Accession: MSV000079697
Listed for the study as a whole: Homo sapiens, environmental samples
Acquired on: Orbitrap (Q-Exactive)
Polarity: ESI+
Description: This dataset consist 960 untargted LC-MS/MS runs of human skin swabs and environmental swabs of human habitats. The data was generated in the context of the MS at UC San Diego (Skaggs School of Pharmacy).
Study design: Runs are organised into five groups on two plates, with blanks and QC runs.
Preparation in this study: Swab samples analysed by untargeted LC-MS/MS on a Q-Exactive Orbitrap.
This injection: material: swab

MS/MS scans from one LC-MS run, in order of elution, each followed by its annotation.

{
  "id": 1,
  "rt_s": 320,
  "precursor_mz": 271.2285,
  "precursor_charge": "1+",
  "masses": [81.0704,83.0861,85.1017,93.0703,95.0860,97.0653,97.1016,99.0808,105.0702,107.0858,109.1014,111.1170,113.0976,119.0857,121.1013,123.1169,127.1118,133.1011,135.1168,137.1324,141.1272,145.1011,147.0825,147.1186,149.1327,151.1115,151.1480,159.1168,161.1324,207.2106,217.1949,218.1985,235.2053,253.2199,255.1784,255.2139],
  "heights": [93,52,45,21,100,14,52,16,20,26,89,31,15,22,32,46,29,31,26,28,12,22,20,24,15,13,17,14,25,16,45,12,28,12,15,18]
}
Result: C16H31O3+; most likely C16H30O3 as [M+H]+. No structure assigned. Confidence 0.91.

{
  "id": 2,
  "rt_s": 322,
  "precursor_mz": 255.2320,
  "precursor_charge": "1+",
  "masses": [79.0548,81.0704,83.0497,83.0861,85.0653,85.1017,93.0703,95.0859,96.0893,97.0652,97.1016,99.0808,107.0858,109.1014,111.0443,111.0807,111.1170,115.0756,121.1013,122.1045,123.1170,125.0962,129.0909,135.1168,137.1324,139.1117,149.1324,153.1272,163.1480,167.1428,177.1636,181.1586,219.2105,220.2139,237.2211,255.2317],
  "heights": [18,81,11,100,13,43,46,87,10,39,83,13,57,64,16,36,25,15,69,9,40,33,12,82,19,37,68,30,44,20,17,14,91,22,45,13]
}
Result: The ion is C16H31O2+. Likely class: Fatty Acyls. Confidence 1.00.

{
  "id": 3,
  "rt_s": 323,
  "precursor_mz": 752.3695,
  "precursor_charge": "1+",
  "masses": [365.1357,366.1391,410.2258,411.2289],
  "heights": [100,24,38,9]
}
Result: No confident match or formula.

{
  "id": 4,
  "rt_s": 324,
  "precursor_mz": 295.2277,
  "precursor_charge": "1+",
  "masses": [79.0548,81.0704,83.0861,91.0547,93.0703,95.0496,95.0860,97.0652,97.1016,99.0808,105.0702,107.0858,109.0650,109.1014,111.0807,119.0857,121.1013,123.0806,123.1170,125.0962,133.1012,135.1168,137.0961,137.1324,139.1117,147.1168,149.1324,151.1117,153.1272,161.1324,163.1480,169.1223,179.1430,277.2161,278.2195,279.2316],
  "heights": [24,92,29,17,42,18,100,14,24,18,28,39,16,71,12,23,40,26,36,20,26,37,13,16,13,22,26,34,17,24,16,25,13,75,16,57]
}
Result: The ion is C18H31O3+. Confidence 1.00.

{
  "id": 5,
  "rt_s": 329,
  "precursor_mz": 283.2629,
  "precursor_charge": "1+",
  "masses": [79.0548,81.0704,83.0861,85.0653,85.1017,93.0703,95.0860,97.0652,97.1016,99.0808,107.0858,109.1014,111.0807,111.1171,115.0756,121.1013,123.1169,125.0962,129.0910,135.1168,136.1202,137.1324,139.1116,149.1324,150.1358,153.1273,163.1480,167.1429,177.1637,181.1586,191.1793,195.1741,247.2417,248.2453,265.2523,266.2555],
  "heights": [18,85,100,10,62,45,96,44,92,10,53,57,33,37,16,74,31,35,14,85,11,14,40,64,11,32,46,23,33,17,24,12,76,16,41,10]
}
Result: The ion is C18H35O2+. Confidence 1.00.

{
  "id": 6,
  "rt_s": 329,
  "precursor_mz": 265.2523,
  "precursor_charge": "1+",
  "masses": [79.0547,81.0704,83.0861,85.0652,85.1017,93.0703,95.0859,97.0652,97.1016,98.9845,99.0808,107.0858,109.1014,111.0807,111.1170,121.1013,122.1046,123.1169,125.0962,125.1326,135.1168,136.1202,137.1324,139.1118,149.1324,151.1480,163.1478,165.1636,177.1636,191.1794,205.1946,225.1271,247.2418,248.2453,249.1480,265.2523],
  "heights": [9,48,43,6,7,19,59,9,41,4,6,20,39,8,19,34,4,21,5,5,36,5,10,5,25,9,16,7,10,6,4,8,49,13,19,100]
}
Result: The ion is C18H33O+. Confidence 1.00.

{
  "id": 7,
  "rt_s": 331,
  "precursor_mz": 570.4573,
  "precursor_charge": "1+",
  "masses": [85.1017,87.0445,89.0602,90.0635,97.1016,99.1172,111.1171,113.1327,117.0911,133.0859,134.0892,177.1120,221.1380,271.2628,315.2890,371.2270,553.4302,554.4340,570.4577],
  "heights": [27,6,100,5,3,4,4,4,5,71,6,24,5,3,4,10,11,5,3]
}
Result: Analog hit: Polidocanol | CCCCCCCCCCCCOCCOCCOCCOCCOCCOCCOCCOCCOCCO | [M+NH4]+ | delta -30.0106 | -CH2O. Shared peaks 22, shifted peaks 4. That gives C29H60O9 ([M+NH4]+). The formula is firmer than the structure.

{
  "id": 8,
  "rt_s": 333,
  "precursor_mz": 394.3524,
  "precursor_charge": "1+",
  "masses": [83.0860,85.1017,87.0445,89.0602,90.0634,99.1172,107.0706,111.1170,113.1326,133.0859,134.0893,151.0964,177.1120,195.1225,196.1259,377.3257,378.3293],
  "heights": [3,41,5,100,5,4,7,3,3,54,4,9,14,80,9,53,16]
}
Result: C21H48NO5+; most likely C21H44O5 as [M+NH4]+. No structure assigned. Likely class: Organooxygen compounds. Confidence 0.97.
Ranked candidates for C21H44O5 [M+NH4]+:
- 0.30 2-[2-[2-(2-tridecoxyethoxy)ethoxy]ethoxy]ethanol, CCCCCCCCCCCCCOCCOCCOCCOCCO
- 0.05 2-[2-[2-[2-(11-methyldodecoxy)ethoxy]ethoxy]ethoxy]ethanol, CC(C)CCCCCCCCCCOCCOCCOCCOCCO
- 0.65 something else
